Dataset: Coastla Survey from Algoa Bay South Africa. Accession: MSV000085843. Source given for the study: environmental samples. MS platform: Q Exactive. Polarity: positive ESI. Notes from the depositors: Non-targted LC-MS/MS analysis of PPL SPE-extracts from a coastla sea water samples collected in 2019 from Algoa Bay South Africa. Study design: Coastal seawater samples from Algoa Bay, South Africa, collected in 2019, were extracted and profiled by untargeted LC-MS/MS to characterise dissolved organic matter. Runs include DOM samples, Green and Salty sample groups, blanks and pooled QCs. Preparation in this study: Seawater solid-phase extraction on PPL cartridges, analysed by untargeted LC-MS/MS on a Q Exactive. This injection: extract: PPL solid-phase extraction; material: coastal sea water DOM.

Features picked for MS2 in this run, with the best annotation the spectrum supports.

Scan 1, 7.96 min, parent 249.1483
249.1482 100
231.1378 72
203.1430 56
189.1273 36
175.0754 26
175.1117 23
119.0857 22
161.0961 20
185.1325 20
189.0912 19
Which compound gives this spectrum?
Composition C15H21O3+; not identified further. Class: Prenol lipids.
Fragment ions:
- 119.0857 C9H11+
- 175.0754 C11H11O2+ (loss of C4H10O)
- 185.1325 C14H17+ (loss of CH2O2 + H2O)
- 189.0912 C12H13O2+ (loss of C3H8O)
- 189.1273 C13H17O+ (loss of C2H4O2)
- 203.1430 C14H19O+ (loss of CH2O2)
- 231.1378 C15H19O2+ (loss of H2O)
- 249.1482 C15H21O3+ (precursor)

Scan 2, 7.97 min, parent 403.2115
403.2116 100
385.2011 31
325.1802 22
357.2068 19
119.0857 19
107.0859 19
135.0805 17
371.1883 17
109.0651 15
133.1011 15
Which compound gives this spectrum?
Composition C23H31O6+; not identified further.
Fragment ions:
- 107.0859 C8H11+
- 109.0651 C7H9O+
- 119.0857 C9H11+
- 325.1802 C21H25O3+ (loss of C2H6O3)
- 357.2068 C22H29O4+ (loss of CH2O2)
- 385.2011 C23H29O5+ (loss of H2O)
- 403.2116 C23H31O6+ (precursor)

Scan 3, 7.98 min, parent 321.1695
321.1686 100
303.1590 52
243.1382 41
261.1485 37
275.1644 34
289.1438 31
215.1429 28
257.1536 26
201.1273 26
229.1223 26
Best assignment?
C18H25O5+; most likely C18H24O5 as [M+H]+. No structure assigned.
Fragment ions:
- 201.1273 C14H17O+
- 215.1429 C15H19O+
- 229.1223 C15H17O2+ (loss of C3H8O3)
- 243.1382 C16H19O2+ (loss of C2H6O3)
- 257.1536 C17H21O2+ (loss of CH2O2 + H2O)
- 261.1485 C16H21O3+ (loss of C2H4O2)
- 275.1644 C17H23O3+ (loss of CH2O2)
- 289.1438 C17H21O4+ (loss of CH4O)
- 303.1590 C18H23O4+ (loss of H2O)
- 321.1686 C18H25O5+ (precursor)

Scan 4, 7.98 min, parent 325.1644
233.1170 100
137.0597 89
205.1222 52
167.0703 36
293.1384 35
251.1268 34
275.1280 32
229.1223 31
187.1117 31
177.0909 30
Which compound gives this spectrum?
C17H25O6+; most likely C17H24O6 as [M+H]+. No structure assigned.
Fragment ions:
- 137.0597 C8H9O2+
- 167.0703 C9H11O3+
- 177.0909 C11H13O2+
- 205.1222 C13H17O2+
- 229.1223 C15H17O2+ (loss of C2H8O4)
- 233.1170 C14H17O3+ (loss of C3H8O3)
- 275.1280 C16H19O4+ (loss of CH6O2)
- 293.1384 C16H21O5+ (loss of CH4O)

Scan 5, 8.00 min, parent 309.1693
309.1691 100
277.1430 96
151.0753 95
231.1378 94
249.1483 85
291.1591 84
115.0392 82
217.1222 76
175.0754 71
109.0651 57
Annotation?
Composition C17H25O5+; not identified further.
Fragment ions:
- 109.0651 C7H9O+
- 115.0392 C5H7O3+
- 151.0753 C9H11O2+
- 175.0754 C11H11O2+
- 217.1222 C14H17O2+ (loss of C3H8O3)
- 231.1378 C15H19O2+ (loss of C2H6O3)
- 249.1483 C15H21O3+ (loss of C2H4O2)
- 277.1430 C16H21O4+ (loss of CH4O)
- 291.1591 C17H23O4+ (loss of H2O)
- 309.1691 C17H25O5+ (precursor)

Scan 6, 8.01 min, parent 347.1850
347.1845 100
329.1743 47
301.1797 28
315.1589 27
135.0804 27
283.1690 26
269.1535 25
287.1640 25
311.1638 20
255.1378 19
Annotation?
Composition C20H27O5+; not identified further.
Fragment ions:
- 255.1378 C17H19O2+ (loss of C3H8O3)
- 269.1535 C18H21O2+ (loss of C2H6O3)
- 283.1690 C19H23O2+ (loss of CH2O2 + H2O)
- 287.1640 C18H23O3+ (loss of C2H4O2)
- 301.1797 C19H25O3+ (loss of CH2O2)
- 311.1638 C20H23O3+ (loss of 2 H2O)
- 315.1589 C19H23O4+ (loss of CH4O)
- 329.1743 C20H25O4+ (loss of H2O)
- 347.1845 C20H27O5+ (precursor)

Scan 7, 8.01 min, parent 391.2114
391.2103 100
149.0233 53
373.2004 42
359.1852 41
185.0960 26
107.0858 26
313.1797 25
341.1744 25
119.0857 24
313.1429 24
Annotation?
Composition C22H31O6+; not identified further.
Fragment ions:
- 107.0858 C8H11+
- 119.0857 C9H11+
- 149.0233 C8H5O3+
- 185.0960 C13H13O+
- 313.1429 C19H21O4+ (loss of C3H10O2)
- 313.1797 C20H25O3+ (loss of C2H6O3)
- 341.1744 C21H25O4+ (loss of CH6O2)
- 359.1852 C21H27O5+ (loss of CH4O)
- 373.2004 C22H29O5+ (loss of H2O)
- 391.2103 C22H31O6+ (precursor)

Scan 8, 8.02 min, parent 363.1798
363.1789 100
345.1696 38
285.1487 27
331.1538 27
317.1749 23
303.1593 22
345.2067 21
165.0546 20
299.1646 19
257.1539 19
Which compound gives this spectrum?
C20H27O6+; most likely C20H26O6 as [M+H]+. No structure assigned.
Fragment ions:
- 165.0546 C9H9O3+
- 257.1539 C17H21O2+
- 285.1487 C18H21O3+ (loss of C2H6O3)
- 299.1646 C19H23O3+ (loss of CH2O2 + H2O)
- 303.1593 C18H23O4+ (loss of C2H4O2)
- 317.1749 C19H25O4+ (loss of CH2O2)
- 331.1538 C19H23O5+ (loss of CH4O)
- 345.1696 C20H25O5+ (loss of H2O)
- 363.1789 C20H27O6+ (precursor)

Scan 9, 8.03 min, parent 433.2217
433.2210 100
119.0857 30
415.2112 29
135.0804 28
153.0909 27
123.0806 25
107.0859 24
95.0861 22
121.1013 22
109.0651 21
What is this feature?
C24H33O7+; most likely C24H32O7 as [M+H]+. No structure assigned.
Ranked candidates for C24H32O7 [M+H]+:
- Atranone I, CC1=CCC2C(C(C)C)=C(O)C(=O)OC2(C)CCC(C)=C2OC(=O)C3C2C1OC3(C)O, p=0.15
- Atranone F, CC(=O)OC1C(C)=CCC2C(C(C)C)=CC(=O)OC2(C)CCC(C)=C2OC(=O)CC21O, p=0.03
- none of these, p=0.82
Fragment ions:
- 95.0861 C7H11+
- 107.0859 C8H11+
- 109.0651 C7H9O+
- 119.0857 C9H11+
- 153.0909 C9H13O2+
- 415.2112 C24H31O6+ (loss of H2O)
- 433.2210 C24H33O7+ (precursor)

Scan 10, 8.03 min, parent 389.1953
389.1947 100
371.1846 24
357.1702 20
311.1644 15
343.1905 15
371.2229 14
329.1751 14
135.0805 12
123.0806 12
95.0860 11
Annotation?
Composition C22H29O6+; not identified further.
Fragment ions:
- 95.0860 C7H11+
- 311.1644 C20H23O3+ (loss of C2H6O3)
- 329.1751 C20H25O4+ (loss of C2H4O2)
- 343.1905 C21H27O4+ (loss of CH2O2)
- 357.1702 C21H25O5+ (loss of CH4O)
- 371.1846 C22H27O5+ (loss of H2O)
- 389.1947 C22H29O6+ (precursor)

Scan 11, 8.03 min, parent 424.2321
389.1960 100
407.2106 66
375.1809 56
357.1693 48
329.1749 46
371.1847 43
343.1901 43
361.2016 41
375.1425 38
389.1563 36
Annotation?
C22H34NO7+; most likely C22H30O7 as [M+NH4]+. No structure assigned.
Fragment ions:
- 329.1749 C20H25O4+ (loss of C2H9NO3)
- 343.1901 C21H27O4+ (loss of CH7NO3)
- 357.1693 C21H25O5+ (loss of CH9NO2)
- 361.2016 C21H29O5+ (loss of CH5NO2)
- 371.1847 C22H27O5+ (loss of 2 H2O + NH3)
- 375.1809 C21H27O6+ (loss of CH7NO)
- 389.1960 C22H29O6+ (loss of H2O + NH3)

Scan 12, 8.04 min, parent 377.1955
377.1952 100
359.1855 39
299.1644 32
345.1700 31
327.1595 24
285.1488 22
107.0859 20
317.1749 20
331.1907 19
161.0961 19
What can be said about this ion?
C21H29O6+; most likely C21H28O6 as [M+H]+. No structure assigned. Class: Prenol lipids.
Fragment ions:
- 107.0859 C8H11+
- 285.1488 C18H21O3+ (loss of C3H8O3)
- 299.1644 C19H23O3+ (loss of C2H6O3)
- 317.1749 C19H25O4+ (loss of C2H4O2)
- 327.1595 C20H23O4+ (loss of CH6O2)
- 331.1907 C20H27O4+ (loss of CH2O2)
- 345.1700 C20H25O5+ (loss of CH4O)
- 359.1855 C21H27O5+ (loss of H2O)
- 377.1952 C21H29O6+ (precursor)

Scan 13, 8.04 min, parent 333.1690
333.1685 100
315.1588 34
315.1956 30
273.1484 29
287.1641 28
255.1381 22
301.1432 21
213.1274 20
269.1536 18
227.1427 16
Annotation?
Composition C19H25O5+; not identified further.
Fragment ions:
- 213.1274 C15H17O+
- 227.1427 C16H19O+
- 255.1381 C17H19O2+ (loss of C2H6O3)
- 269.1536 C18H21O2+ (loss of CH2O2 + H2O)
- 273.1484 C17H21O3+ (loss of C2H4O2)
- 287.1641 C18H23O3+ (loss of CH2O2)
- 301.1432 C18H21O4+ (loss of CH4O)
- 315.1588 C19H23O4+ (loss of H2O)
- 333.1685 C19H25O5+ (precursor)

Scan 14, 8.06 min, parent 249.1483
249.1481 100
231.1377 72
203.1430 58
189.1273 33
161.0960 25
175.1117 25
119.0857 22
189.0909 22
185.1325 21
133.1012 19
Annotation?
Composition C15H21O3+; not identified further. Class: Prenol lipids.
Fragment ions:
- 119.0857 C9H11+
- 185.1325 C14H17+ (loss of CH2O2 + H2O)
- 189.0909 C12H13O2+ (loss of C3H8O)
- 189.1273 C13H17O+ (loss of C2H4O2)
- 203.1430 C14H19O+ (loss of CH2O2)
- 231.1377 C15H19O2+ (loss of H2O)
- 249.1481 C15H21O3+ (precursor)

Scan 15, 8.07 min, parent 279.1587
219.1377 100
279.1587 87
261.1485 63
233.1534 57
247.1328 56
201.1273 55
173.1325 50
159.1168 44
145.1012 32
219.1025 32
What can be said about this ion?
C16H23O4+; most likely C16H22O4 as [M+H]+. No structure assigned.
Fragment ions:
- 173.1325 C13H17+
- 201.1273 C14H17O+ (loss of C2H6O3)
- 219.1025 C13H15O3+ (loss of C3H8O)
- 219.1377 C14H19O2+ (loss of C2H4O2)
- 233.1534 C15H21O2+ (loss of CH2O2)
- 247.1328 C15H19O3+ (loss of CH4O)
- 261.1485 C16H21O3+ (loss of H2O)
- 279.1587 C16H23O4+ (precursor)

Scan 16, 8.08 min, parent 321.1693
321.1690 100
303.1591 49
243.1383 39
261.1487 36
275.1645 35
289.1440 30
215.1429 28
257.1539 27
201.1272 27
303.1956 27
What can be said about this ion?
Composition C18H25O5+; not identified further.
Fragment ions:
- 201.1272 C14H17O+
- 215.1429 C15H19O+
- 243.1383 C16H19O2+ (loss of C2H6O3)
- 257.1539 C17H21O2+ (loss of CH2O2 + H2O)
- 261.1487 C16H21O3+ (loss of C2H4O2)
- 275.1645 C17H23O3+ (loss of CH2O2)
- 289.1440 C17H21O4+ (loss of CH4O)
- 303.1591 C18H23O4+ (loss of H2O)
- 321.1690 C18H25O5+ (precursor)

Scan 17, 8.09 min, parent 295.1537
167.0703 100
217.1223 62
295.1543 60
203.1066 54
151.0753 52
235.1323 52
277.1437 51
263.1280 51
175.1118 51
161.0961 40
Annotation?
C16H23O5+; most likely C16H22O5 as [M+H]+. No structure assigned.
Fragment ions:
- 151.0753 C9H11O2+
- 167.0703 C9H11O3+
- 203.1066 C13H15O2+ (loss of C3H8O3)
- 217.1223 C14H17O2+ (loss of C2H6O3)
- 235.1323 C14H19O3+ (loss of C2H4O2)
- 263.1280 C15H19O4+ (loss of CH4O)
- 277.1437 C16H21O4+ (loss of H2O)
- 295.1543 C16H23O5+ (precursor)

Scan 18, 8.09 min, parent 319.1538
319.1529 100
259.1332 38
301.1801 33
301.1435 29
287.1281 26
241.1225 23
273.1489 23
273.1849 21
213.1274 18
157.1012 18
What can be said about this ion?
Composition C18H23O5+; not identified further.
Fragment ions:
- 213.1274 C15H17O+
- 241.1225 C16H17O2+ (loss of C2H6O3)
- 259.1332 C16H19O3+ (loss of C2H4O2)
- 273.1489 C17H21O3+ (loss of CH2O2)
- 287.1281 C17H19O4+ (loss of CH4O)
- 301.1435 C18H21O4+ (loss of H2O)
- 319.1529 C18H23O5+ (precursor)

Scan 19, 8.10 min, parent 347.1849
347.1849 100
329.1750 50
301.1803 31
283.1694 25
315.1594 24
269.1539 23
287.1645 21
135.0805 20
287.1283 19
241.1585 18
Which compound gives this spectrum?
Composition C20H27O5+; not identified further.
Fragment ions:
- 241.1585 C17H21O+
- 269.1539 C18H21O2+ (loss of C2H6O3)
- 283.1694 C19H23O2+ (loss of CH2O2 + H2O)
- 287.1283 C17H19O4+ (loss of C3H8O)
- 287.1645 C18H23O3+ (loss of C2H4O2)
- 301.1803 C19H25O3+ (loss of CH2O2)
- 315.1594 C19H23O4+ (loss of CH4O)
- 329.1750 C20H25O4+ (loss of H2O)
- 347.1849 C20H27O5+ (precursor)

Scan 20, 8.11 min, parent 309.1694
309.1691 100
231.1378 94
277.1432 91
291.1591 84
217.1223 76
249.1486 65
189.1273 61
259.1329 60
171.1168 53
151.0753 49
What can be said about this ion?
Composition C17H25O5+; not identified further.
Fragment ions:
- 151.0753 C9H11O2+
- 171.1168 C13H15+
- 189.1273 C13H17O+
- 217.1223 C14H17O2+ (loss of C3H8O3)
- 231.1378 C15H19O2+ (loss of C2H6O3)
- 249.1486 C15H21O3+ (loss of C2H4O2)
- 259.1329 C16H19O3+ (loss of CH6O2)
- 277.1432 C16H21O4+ (loss of CH4O)
- 291.1591 C17H23O4+ (loss of H2O)
- 309.1691 C17H25O5+ (precursor)

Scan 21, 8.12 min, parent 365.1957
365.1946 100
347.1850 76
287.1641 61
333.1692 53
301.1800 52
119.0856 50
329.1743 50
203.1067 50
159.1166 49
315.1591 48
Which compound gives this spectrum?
Composition C20H29O6+; not identified further.
Fragment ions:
- 119.0856 C9H11+
- 203.1067 C13H15O2+
- 287.1641 C18H23O3+ (loss of C2H6O3)
- 301.1800 C19H25O3+ (loss of CH2O2 + H2O)
- 315.1591 C19H23O4+ (loss of CH6O2)
- 329.1743 C20H25O4+ (loss of 2 H2O)
- 333.1692 C19H25O5+ (loss of CH4O)
- 347.1850 C20H27O5+ (loss of H2O)
- 365.1946 C20H29O6+ (precursor)

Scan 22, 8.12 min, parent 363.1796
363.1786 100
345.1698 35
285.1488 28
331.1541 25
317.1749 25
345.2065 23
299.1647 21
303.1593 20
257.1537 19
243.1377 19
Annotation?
Composition C20H27O6+; not identified further.
Fragment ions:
- 243.1377 C16H19O2+
- 257.1537 C17H21O2+
- 285.1488 C18H21O3+ (loss of C2H6O3)
- 299.1647 C19H23O3+ (loss of CH2O2 + H2O)
- 303.1593 C18H23O4+ (loss of C2H4O2)
- 317.1749 C19H25O4+ (loss of CH2O2)
- 331.1541 C19H23O5+ (loss of CH4O)
- 345.1698 C20H25O5+ (loss of H2O)
- 363.1786 C20H27O6+ (precursor)

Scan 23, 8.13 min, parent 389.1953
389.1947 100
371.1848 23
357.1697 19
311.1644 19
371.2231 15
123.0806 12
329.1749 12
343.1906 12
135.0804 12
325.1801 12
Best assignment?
Composition C22H29O6+; not identified further.
Fragment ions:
- 311.1644 C20H23O3+ (loss of C2H6O3)
- 325.1801 C21H25O3+ (loss of CH2O2 + H2O)
- 329.1749 C20H25O4+ (loss of C2H4O2)
- 343.1906 C21H27O4+ (loss of CH2O2)
- 357.1697 C21H25O5+ (loss of CH4O)
- 371.1848 C22H27O5+ (loss of H2O)
- 389.1947 C22H29O6+ (precursor)

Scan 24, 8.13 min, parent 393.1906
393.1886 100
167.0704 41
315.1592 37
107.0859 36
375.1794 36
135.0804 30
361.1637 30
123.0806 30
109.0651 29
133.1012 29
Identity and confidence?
Composition C21H29O7+; not identified further.
Fragment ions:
- 107.0859 C8H11+
- 109.0651 C7H9O+
- 167.0704 C9H11O3+
- 315.1592 C19H23O4+ (loss of C2H6O3)
- 361.1637 C20H25O6+ (loss of CH4O)
- 375.1794 C21H27O6+ (loss of H2O)
- 393.1886 C21H29O7+ (precursor)

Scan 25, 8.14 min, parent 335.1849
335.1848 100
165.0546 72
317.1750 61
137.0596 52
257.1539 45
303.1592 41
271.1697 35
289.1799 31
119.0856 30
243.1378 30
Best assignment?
Composition C19H27O5+; not identified further.
Fragment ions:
- 119.0856 C9H11+
- 137.0596 C8H9O2+
- 165.0546 C9H9O3+
- 243.1378 C16H19O2+ (loss of C3H8O3)
- 257.1539 C17H21O2+ (loss of C2H6O3)
- 271.1697 C18H23O2+ (loss of CH2O2 + H2O)
- 289.1799 C18H25O3+ (loss of CH2O2)
- 303.1592 C18H23O4+ (loss of CH4O)
- 317.1750 C19H25O4+ (loss of H2O)
- 335.1848 C19H27O5+ (precursor)

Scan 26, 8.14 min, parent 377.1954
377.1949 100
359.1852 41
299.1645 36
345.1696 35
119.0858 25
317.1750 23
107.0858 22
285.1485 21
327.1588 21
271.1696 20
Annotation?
Composition C21H29O6+; not identified further. Class: Prenol lipids.
Fragment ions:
- 107.0858 C8H11+
- 119.0858 C9H11+
- 271.1696 C18H23O2+
- 285.1485 C18H21O3+ (loss of C3H8O3)
- 299.1645 C19H23O3+ (loss of C2H6O3)
- 317.1750 C19H25O4+ (loss of C2H4O2)
- 327.1588 C20H23O4+ (loss of CH6O2)
- 345.1696 C20H25O5+ (loss of CH4O)
- 359.1852 C21H27O5+ (loss of H2O)
- 377.1949 C21H29O6+ (precursor)

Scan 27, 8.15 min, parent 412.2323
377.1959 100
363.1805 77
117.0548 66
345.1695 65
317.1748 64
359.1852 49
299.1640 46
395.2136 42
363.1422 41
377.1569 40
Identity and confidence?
C21H34NO7+; most likely C21H30O7 as [M+NH4]+. No structure assigned.
Fragment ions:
- 117.0548 C5H9O3+
- 299.1640 C19H23O3+
- 317.1748 C19H25O4+ (loss of C2H9NO3)
- 345.1695 C20H25O5+ (loss of CH9NO2)
- 359.1852 C21H27O5+ (loss of 2 H2O + NH3)
- 363.1805 C20H27O6+ (loss of CH7NO)
- 377.1959 C21H29O6+ (loss of H2O + NH3)

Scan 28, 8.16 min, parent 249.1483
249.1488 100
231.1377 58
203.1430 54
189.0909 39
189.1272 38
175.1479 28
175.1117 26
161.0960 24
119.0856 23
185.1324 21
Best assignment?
Composition C15H21O3+; not identified further. Class: Prenol lipids.
Fragment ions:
- 119.0856 C9H11+
- 175.1479 C13H19+ (loss of C2H2O3)
- 185.1324 C14H17+ (loss of CH2O2 + H2O)
- 189.0909 C12H13O2+ (loss of C3H8O)
- 189.1272 C13H17O+ (loss of C2H4O2)
- 203.1430 C14H19O+ (loss of CH2O2)
- 231.1377 C15H19O2+ (loss of H2O)
- 249.1488 C15H21O3+ (precursor)

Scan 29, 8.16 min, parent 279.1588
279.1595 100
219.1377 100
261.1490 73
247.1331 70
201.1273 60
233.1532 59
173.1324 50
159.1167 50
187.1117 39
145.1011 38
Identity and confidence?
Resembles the [M+H]+ spectrum of Damsin (C=C1C(=O)OC2C1CCC(C)C1CCC(=O)C12C, m/z 249.1485); the precursor differs by +CH2O. Ion C16H23O4+, neutral C16H22O4. The link is tentative.
Fragment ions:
- 201.1273 C14H17O+ (loss of C2H6O3)
- 219.1377 C14H19O2+ (loss of C2H4O2)
- 233.1532 C15H21O2+ (loss of CH2O2)
- 261.1490 C16H21O3+ (loss of H2O)
- 279.1595 C16H23O4+ (precursor)

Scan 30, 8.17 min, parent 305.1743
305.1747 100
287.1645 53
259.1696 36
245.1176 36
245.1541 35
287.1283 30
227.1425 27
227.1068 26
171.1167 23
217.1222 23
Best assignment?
Composition C18H25O4+; not identified further.
Fragment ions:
- 171.1167 C13H15+
- 217.1222 C14H17O2+ (loss of C4H8O2)
- 227.1068 C15H15O2+ (loss of C3H10O2)
- 227.1425 C16H19O+ (loss of C2H6O3)
- 245.1176 C15H17O3+ (loss of C3H8O)
- 245.1541 C16H21O2+ (loss of C2H4O2)
- 259.1696 C17H23O2+ (loss of CH2O2)
- 287.1645 C18H23O3+ (loss of H2O)
- 305.1747 C18H25O4+ (precursor)
